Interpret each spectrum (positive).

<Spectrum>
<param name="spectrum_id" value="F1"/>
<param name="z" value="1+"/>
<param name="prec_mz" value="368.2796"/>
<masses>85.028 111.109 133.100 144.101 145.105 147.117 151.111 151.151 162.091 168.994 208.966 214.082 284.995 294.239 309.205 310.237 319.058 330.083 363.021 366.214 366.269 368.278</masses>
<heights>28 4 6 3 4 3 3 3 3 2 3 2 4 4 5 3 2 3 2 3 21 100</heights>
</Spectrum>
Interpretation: [M+H]+ of CAR 14:2, C21H37NO4 (rule-based lipid annotation). Eluted at 7.1 min.

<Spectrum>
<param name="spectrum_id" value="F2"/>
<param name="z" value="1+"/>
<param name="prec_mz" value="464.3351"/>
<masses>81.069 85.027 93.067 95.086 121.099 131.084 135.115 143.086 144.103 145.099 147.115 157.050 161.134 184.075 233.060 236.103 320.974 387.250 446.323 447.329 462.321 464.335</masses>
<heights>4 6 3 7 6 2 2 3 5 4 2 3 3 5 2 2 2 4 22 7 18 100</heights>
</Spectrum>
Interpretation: Peaks explained: 446.323 C27H44NO4+, 184.075 C12H10NO+, 121.099 C9H13+, 95.086 C7H11+, 85.027 C4H5O2+, 81.069 C6H9+. Tentative composition C27H46NO5+. Estimated probability 0.83. Eluted at 7.1 min.

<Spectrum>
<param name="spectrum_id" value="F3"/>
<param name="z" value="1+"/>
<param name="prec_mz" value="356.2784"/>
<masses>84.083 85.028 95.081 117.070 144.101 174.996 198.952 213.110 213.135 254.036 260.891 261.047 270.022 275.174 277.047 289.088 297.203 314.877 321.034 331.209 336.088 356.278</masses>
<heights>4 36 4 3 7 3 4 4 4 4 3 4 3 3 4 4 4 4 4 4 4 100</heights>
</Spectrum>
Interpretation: Main product ions: 297.203 C17H29O4+, 213.110 C11H17O4+, 144.101 C7H14NO2+, 117.070 C9H9+, 85.028 C4H5O2+. Fragments are those of a acylcarnitine. Mass fits CAR 13:1, C20H37NO4, as [M+H]+. Double-bond position and branching are not determined. Eluted at 7.1 min.

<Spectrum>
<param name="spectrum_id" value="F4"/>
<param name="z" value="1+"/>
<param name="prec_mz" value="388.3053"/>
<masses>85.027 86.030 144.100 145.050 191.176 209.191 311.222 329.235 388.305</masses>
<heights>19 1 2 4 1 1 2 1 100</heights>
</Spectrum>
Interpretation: CAR 14:0;O, C21H41NO5, [M+H]+; acylcarnitine by its class-specific fragments. Eluted at 7.1 min.

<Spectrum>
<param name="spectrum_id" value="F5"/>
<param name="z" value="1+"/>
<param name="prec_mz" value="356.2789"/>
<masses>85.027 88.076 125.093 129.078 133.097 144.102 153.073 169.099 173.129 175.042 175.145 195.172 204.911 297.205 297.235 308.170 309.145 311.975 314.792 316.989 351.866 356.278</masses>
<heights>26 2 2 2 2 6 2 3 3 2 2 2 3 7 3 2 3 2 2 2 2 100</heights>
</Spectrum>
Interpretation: Level 3: CAR 13:1 | C20H37NO4 | [M+H]+. Double-bond position and branching are not determined. Eluted at 7.1 min.

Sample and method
Organism: Mus musculus
Mass spectrometer: maXis
Study: CalTech murine model autism study
Tags: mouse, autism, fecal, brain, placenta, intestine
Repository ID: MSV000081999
